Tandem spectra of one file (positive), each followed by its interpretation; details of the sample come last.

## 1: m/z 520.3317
> 30 %: [89.0594 [C4H9O2+ (piece *CCOCCO)] / 133.0856 [C6H13O3+ (piece *CCOCCOCCO)] / 177.1119 [C8H17O4+ (piece *CCOCCOCCOCCO)]]
10–30 %: [503.3055 [C22H47O12+ (NH3 lost)]]
≤ 10 %: [87.0440 [C4H7O2+] / 134.0893 / 178.1156 / 221.1377 [C10H21O5+ (piece *CCOCCOCCOCCOCCO)] / 271.1295 / 504.3081]
C22H46O12, seen as [M+NH4]+. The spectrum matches undecaethylene glycol, OCCOCCOCCOCCOCCOCCOCCOCCOCCOCCOCCO (MSI level 2). Belongs to Organic oxygen compounds > Organooxygen compounds. RT 3.2 min.

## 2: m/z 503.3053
> 30 %: [89.0595 [C4H9O2+ (piece *CCOCCO)] / 133.0855 [C6H13O3+ (piece *CCOCCOCCO)] / 177.1121 [C8H17O4+ (piece *CCOCCOCCOCCO)]]
≤ 10 %: [87.0437 [C4H7O2+] / 90.0632 / 131.0703 [C6H11O3+] / 134.0883 / 178.1145 / 221.1379 [C10H21O5+ (piece *CCOCCOCCOCCOCCO)]]
C22H46O12, seen as [M+H]+. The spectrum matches undecaethylene glycol, OCCOCCOCCOCCOCCOCCOCCOCCOCCOCCOCCO (MSI level 2). Compound class: Organic oxygen compounds > Organooxygen compounds. Possibly an in-source product of scan 1. RT 3.2 min.

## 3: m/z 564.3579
> 30 %: [89.0594 [C4H9O2+ (piece *CCOCCO)] / 133.0855 [C6H13O3+ (piece *CCOCCOCCO)] / 177.1120 [C8H17O4+ (piece *CCOCCOCCOCCO)]]
10–30 %: [547.3316 [C24H51O13+ (NH3 lost)]]
≤ 10 %: [87.0439 [C4H7O2+] / 134.0886 / 175.0965 [C8H15O4+] / 221.1382 [C10H21O5+ (piece *CCOCCOCCOCCOCCO)] / 548.3351 / 564.3574 [C24H54NO13+ (precursor)]]
Level 2: dodecaethylene glycol | C24H50O13 | [M+NH4]+ | C(CO)OCCOCCOCCOCCOCCOCCOCCOCCOCCOCCOCCO. Compound class: Organic oxygen compounds / Organooxygen compounds. RT 3.3 min.

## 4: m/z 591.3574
> 30 %: [89.0593 [C4H9O2+ (piece *CCOCCO)] / 133.0853 [C6H13O3+ (piece *CCOCCOCCO)] / 177.1122 [C8H17O4+ (piece *CCOCCOCCOCCO)]]
≤ 10 %: [87.0437 [C4H7O2+] / 90.0628 / 131.0691 [C6H11O3+] / 134.0889 / 175.0958 [C8H15O4+] / 178.1147 / 221.1377 [C10H21O5+ (piece *CCOCCOCCOCCOCCO)]]
Putatively HO-PEG13-OH (C26H54O14, [M+H]+): OCCOCCOCCOCCOCCOCCOCCOCCOCCOCCOCCOCCOCCO. RT 3.4 min.

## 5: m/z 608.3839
> 30 %: [89.0594 [C4H9O2+] / 133.0853 [C6H13O3+] / 177.1113 [C8H17O4+]]
10–30 %: [267.1561 / 591.3572]
≤ 10 %: [131.0697 / 134.0893 / 221.1377 [C10H21O5+] / 592.3614 / 608.3837 [C26H58NO14+ (precursor)]]
Tentative: HO-PEG13-OH (C26H54O14, [M+NH4]+), OCCOCCOCCOCCOCCOCCOCCOCCOCCOCCOCCOCCOCCO, or a close isomer. RT 3.4 min.

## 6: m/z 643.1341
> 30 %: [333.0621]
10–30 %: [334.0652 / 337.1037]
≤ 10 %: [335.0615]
Ion formula C24H28N8NaO8S2+; adduct and structure open. (p = 0.98). RT 3.9 min.

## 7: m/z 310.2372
> 30 %: [138.1259 / 292.2275 [C18H30NO2+ (H2O lost)] / 310.2376 [C18H32NO3+ (precursor)]]
10–30 %: [156.0762 / 293.2293]
≤ 10 %: [108.0463 / 140.1426 [C9H18N+ (C9H14O3 lost)] / 154.1236 [C9H16NO+ (C9H16O2 lost)] / 264.2328 [C17H30NO+ (CH2O2 lost)] / 274.2157 [C18H28NO+ (2 H2O lost)]]
Ion formula C18H32NO3+; adduct and structure open. (p = 1.00). RT 4.1 min.

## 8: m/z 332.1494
> 30 %: [149.0592 [C9H9O2+ (piece *CCOC(=O)c1ccccc1)]]
10–30 %: [105.0324 [C7H5O+ benzoyl] / 150.0624]
Best structure, with high confidence: Diethylene glycol dibenzoate, O=C(OCCOCCOC(=O)c1ccccc1)c1ccccc1 (C18H18O5, [M+NH4]+). Class: Benzene and substituted derivatives. (p = 0.97). RT 4.1 min.
Candidates for C18H18O5 [M+NH4]+, with the chance of each: Diethylene glycol dibenzoate, O=C(OCCOCCOC(=O)c1ccccc1)c1ccccc1, p=0.97; other, p=0.03

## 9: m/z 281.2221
> 30 %: [263.2112 [C16H27N2O+ (H2O lost)] / 281.2227 [C16H29N2O2+ (precursor)]]
10–30 %: [152.1312 / 235.2159 [C15H27N2+ (CH2O2 lost)] / 264.2153]
≤ 10 %: [165.1376 [C10H17N2+ (C6H12O2 lost)] / 215.0213 / 265.2166]
Ion C16H29N2O2+, likely [M+H]+ of C16H28N2O2; structure open. (p = 0.99). RT 4.1 min.

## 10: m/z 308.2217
> 30 %: [290.2109 [C18H28NO2+ (H2O lost)] / 308.2217 [C18H30NO3+ (precursor)]]
10–30 %: [179.1305 / 262.2162 [C17H28NO+ (CH2O2 lost)] / 291.2141]
≤ 10 %: [122.0592 [C7H8NO+ (C11H22O2 lost)] / 123.0667 / 136.0752 [C8H10NO+ (C10H20O2 lost)] / 178.1236 / 192.1382 [C12H18NO+ (C6H12O2 lost)]]
Ion C18H30NO3+, likely [M+H]+ of C18H29NO3; structure open. Class: Pyridines and derivatives. (p = 1.00). RT 4.2 min.

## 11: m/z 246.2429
> 30 %: [246.2421 [C14H32NO2+ (precursor)]]
10–30 %: [88.0756 / 106.0852 / 228.2321 [C14H30NO+ (H2O lost)] / 244.2054]
≤ 10 %: [102.0911 / 105.0351 / 197.0142 / 202.2177 [C12H28NO+ (C2H4O lost)] / 215.0232]
Ion formula C14H32NO2+; adduct and structure open. (p = 0.95). RT 4.6 min.

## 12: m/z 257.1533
> 30 %: [105.0336 [C7H5O+ (C10H16O lost)] / 163.0760 [C10H11O2+ (C7H10 lost)]]
10–30 %: [85.0279 [C4H5O2+ (C13H16 lost)] / 197.0124 / 215.0220]
≤ 10 %: [77.0388 [C6H5+ (C11H16O2 lost)] / 144.1001 / 162.1134 / 164.0761 / 179.0000]
Ion formula C17H21O2+; adduct and structure open. (p = 0.98). RT 4.7 min.

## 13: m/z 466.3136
> 30 %: [213.1633 [C16H21+] / 227.1431 [C16H19O+] / 319.2424 [C24H31+ (C2H13NO6 lost)] / 337.2521 [C24H33O+ (C2H11NO5 lost)] / 412.2849 [C26H38NO3+ (3 H2O lost)]]
10–30 %: [158.0806 [C7H12NO3+] / 199.1470 [C15H19+] / 209.1321 [C16H17+] / 338.2570 / 413.2878]
[M+H]+ of C26H43NO6. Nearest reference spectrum glycocholic acid, C1CC2(C)C(CC1O)CC(O)C1C2CC(O)C2(C)C(C(C)CCC(=O)NCC(=O)O)CCC12; the fit is partial, so an isomer is as likely. Could also be glycohyocholic acid (CC(CCC(=O)NCC(=O)O)C1CCC2C3C(O)C(O)C4CC(O)CCC4(C)C3CCC12C). Belongs to Lipids and lipid-like molecules / Steroids and steroid derivatives. RT 4.8 min.

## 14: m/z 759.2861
> 30 %: [583.2543 [C33H35N4O6+ (C6H8O6 lost)] / 584.2576]
10–30 %: [297.1235 [C17H17N2O3+] / 759.2867 [C39H43N4O12+ (precursor)]]
≤ 10 %: [298.1263 / 585.2601 / 741.2760]
Ion C39H43N4O12+, likely [M+H]+ of C39H42N4O12; structure open. Class: Tetrapyrroles and derivatives. (p = 0.96). RT 4.8 min.

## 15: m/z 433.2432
> 30 %: [125.0956 [C8H13O+] / 189.1119 [C9H17O4+] / 227.1278 [C12H19O4+] / 245.1378 [C12H21O5+ (C9H16O4 lost)]]
10–30 %: [97.1006 [C7H13+] / 171.1018 [C9H15O3+] / 397.2225 [C21H33O7+ (2 H2O lost)] / 415.2307 [C21H35O8+ (H2O lost)]]
≤ 10 %: [107.0835 / 153.0910 [C9H13O2+]]
Tentative composition C21H37O9+. RT 4.9 min.

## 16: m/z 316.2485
> 30 %: [85.0282 [C4H5O2+] / 105.0333 [C7H5O+] / 149.0596 [C9H9O2+ (C8H25NO2 lost)]]
10–30 %: [150.0628 / 316.2483 [C17H34NO4+ (precursor)]]
≤ 10 %: [144.1017 [C7H14NO2+ (C10H20O2 lost)] / 155.1436 / 257.1753 [C14H25O4+ (C3H9N lost)]]
[M+H]+ of CAR 10:0, C17H33NO4 (rule-based lipid annotation). Branching and the place of the chain on the backbone are not determined. RT 5.0 min.

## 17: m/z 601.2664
> 30 %: [299.1387 [C17H19N2O3+]]
10–30 %: [285.1237 [C16H17N2O3+] / 300.1434 / 365.1349 [C17H21N2O7+]]
≤ 10 %: [261.1077 [C10H17N2O6+] / 301.1447 / 303.1334 / 366.1337 [C21H20NO5+] / 407.0554]
Ion C33H37N4O7+, likely [M+H]+ of C33H36N4O7; structure open. Class: Tetrapyrroles and derivatives. (p = 0.91). RT 5.1 min.

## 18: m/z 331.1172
> 30 %: [121.0284 [C7H5O2+] / 149.0595 [C9H9O2+ (C9H10O4 lost)] / 165.0545 [C9H9O3+ (C9H10O3 lost)]]
10–30 %: [105.0330 [C7H5O+]]
≤ 10 %: [150.0630 / 166.0588]
Ion C18H19O6+, likely [M+H]+ of C18H18O6; structure open. Class: Benzene and substituted derivatives. (p = 1.00). RT 5.2 min.
Candidates for C18H18O6 [M+H]+, with the chance of each: O=C(OCCOCCOC(=O)c1ccc(O)cc1)c1ccccc1 (in silico), p=0.17; O=C(OCCOCCOC(=O)c1ccccc1O)c1ccccc1 (in silico), p=0.06; other, p=0.77

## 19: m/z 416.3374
> 30 %: [85.0278 [C4H5O2+] / 416.3371 [C23H46NO5+ (precursor)]]
10–30 %: [339.2531 [C20H35O4+ (C3H11NO lost)]]
≤ 10 %: [81.0709 [C6H9+] / 97.0637 [C6H9O+] / 144.1012 [C7H14NO2+] / 161.1342 / 215.0242 / 255.2095 / 340.2615]
[M+H]+ of CAR 16:0;O, C23H45NO5 (rule-based lipid annotation). RT 5.6 min.

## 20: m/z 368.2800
> 30 %: [85.0283 [C4H5O2+] / 368.2802 [C21H38NO4+ (precursor)]]
10–30 %: [144.1015 [C7H14NO2+]]
≤ 10 %: [81.0721 / 95.0852 [C7H11+] / 109.1015 [C8H13+] / 123.1190 / 133.1010 [C10H13+] / 189.1645 [C14H21+ (C7H17NO4 lost)] / 366.1366]
Ion formula C21H38NO4+; adduct and structure open. Class: Fatty Acyls. (p = 1.00). RT 5.7 min.

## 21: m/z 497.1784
> 30 %: [233.0783 [C11H14NaO4+] / 497.1779 [C25H30NaO9+ (precursor)]]
10–30 %: [381.0961 [C19H18NaO7+ (C6H12O2 lost)]]
≤ 10 %: [234.0828 / 261.1064 / 277.0695 / 285.0641 / 305.0966 / 382.0964 / 383.1019]
Ion C25H30NaO9+, likely [M+Na]+ of C25H30O9; structure open. Class: Benzene and substituted derivatives. (p = 0.92). RT 5.7 min.

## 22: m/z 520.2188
> 30 %: [149.0599 [C9H9O2+]]
10–30 %: [105.0337 [C7H5O+] / 184.0721]
≤ 10 %: [150.0655 / 193.0887 / 355.2182 / 373.2250 / 391.2308 / 517.2737 / 517.3130]
Ion C26H34NO10+, likely [M+NH4]+ of C26H30O10; structure open. Class: Benzene and substituted derivatives. (p = 0.95). RT 6.2 min.
Candidates for C26H30O10 [M+NH4]+, with the chance of each: O=C(CCC(=O)OCCOCCOC(=O)c1ccccc1)OCCOCCOC(=O)c1ccccc1 (in silico), p=0.23; other, p=0.77

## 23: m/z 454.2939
> 30 %: [313.2766]
10–30 %: [282.2791 [C18H36NO+ (C3H9O6P lost)] / 314.2776]
≤ 10 %: [105.0336 / 149.0582 [C9H9O2+] / 155.0105 [C3H8O5P+] / 173.0215 / 197.0117 / 267.0573 / 285.0680]
[M+H]+ of LPE 16:0, C21H44NO7P (rule-based lipid annotation). RT 6.5 min.

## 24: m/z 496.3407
> 30 %: [184.0739 [C5H15NO4P+]]
10–30 %: [104.1070 [C5H14NO+] / 496.3407 [C24H51NO7P+ (precursor)]]
≤ 10 %: [86.0971 [C5H12N+] / 125.0012 / 185.0775 / 313.2733 [C19H37O3+ (C5H14NO4P lost)] / 478.3364]
lysophosphatidylcholine; LPC 16:0; C24H50NO7P; [M+H]+. RT 6.5 min.

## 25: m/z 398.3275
> 30 %: [85.0286 [C4H5O2+] / 398.3274 [C23H44NO4+ (precursor)]]
10–30 %: [133.9681 / 144.1017 [C7H14NO2+] / 149.0615 / 197.0144 / 215.0235 / 339.2542 [C20H35O4+ (C3H9N lost)]]
≤ 10 %: [105.0310 / 179.0068]
Lipid: CAR 16:1 (C23H43NO4, [M+H]+). RT 6.6 min.

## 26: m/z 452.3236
> 30 %: [155.0710 [C8H11O3+] / 157.0886 / 163.1332 [C8H19O3+] / 295.0734]
10–30 %: [89.0594 [C4H9O2+] / 105.0320 / 111.0440 [C6H7O2+] / 145.1228 [C8H17O2+] / 149.0603 [C9H9O2+] / 173.0830]
Ion formula C22H46NO8+; adduct and structure open. (p = 1.00). RT 6.7 min.

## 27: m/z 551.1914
> 30 %: [149.0600 [C9H9O2+]]
10–30 %: [105.0334 [C7H5O+] / 150.0641]
≤ 10 %: [163.0776 / 193.0865 [C11H13O3+]]
Ion formula C30H31O10+; adduct and structure open. Class: Benzene and substituted derivatives. (p = 0.99). RT 6.7 min.

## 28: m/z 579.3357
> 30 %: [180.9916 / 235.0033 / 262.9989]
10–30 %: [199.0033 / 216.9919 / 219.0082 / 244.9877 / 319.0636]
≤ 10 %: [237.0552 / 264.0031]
No annotation. RT 8.3 min.

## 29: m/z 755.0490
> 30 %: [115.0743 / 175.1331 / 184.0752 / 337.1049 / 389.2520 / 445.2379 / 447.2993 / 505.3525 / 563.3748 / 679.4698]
Unknown. RT 9.5 min.

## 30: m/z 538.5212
> 30 %: [264.2699 [C18H34N+]]
10–30 %: [252.2697 [C17H34N+] / 265.2744 / 282.2811 / 318.7913 / 336.8018 / 381.8023 / 426.7989]
≤ 10 %: [236.2398 / 489.8054]
Level 3: Cer 18:1;O2/16:0 | C34H67NO3 | [M+H]+. RT 10.9 min.

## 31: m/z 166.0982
> 30 %: [124.0868 [C6H10N3+ (C2H2O lost)]]
10–30 %: [83.0601 [C4H7N2+ (C4H5NO lost)] / 125.0890 / 148.0875 [C8H10N3+ (H2O lost)]]
≤ 10 %: [96.0669 / 107.0607 [C6H7N2+ (C2H5NO lost)] / 123.0892]
Ion C8H12N3O+, likely [M+H]+ of C8H11N3O; structure open. Class: Organonitrogen compounds. (p = 0.95). RT 12.1 min.
Candidates for C8H11N3O [M+H]+, with the chance of each: N-(4,6-dimethylpyrimidin-2-yl)acetamide, CC(=O)Nc1nc(C)cc(C)n1, p=0.05; N-(2,5-dimethylpyrimidin-4-yl)acetamide, CC(=O)Nc1nc(C)ncc1C (in silico), p=0.05; other, p=0.90

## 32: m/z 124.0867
> 30 %: [83.0604 [C4H7N2+ (C2H3N lost)] / 124.0867 [C6H10N3+ (precursor)]]
10–30 %: [107.0603 [C6H7N2+ (NH3 lost)]]
≤ 10 %: [62.9313 / 96.0691 / 106.0653 / 122.0979]
Ion formula C6H10N3+; adduct and structure open. Class: Diazines. (p = 1.00). RT 12.2 min.

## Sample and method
Organism: Homo sapiens
Instrument: maXis
Preparation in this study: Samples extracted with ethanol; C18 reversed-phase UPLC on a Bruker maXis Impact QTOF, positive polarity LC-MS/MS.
Study design: Untargeted metabolomics of late preterm infants sampled at three body sites: skin, oral cavity and stool. The design compares the metabolite profiles of the body sites, with solvent and swab blanks and standard mixes as controls.
Method: C18 RP-UPLC maXis Impact positive mode
Material: feces
Clinical group: healthy late preterm infant
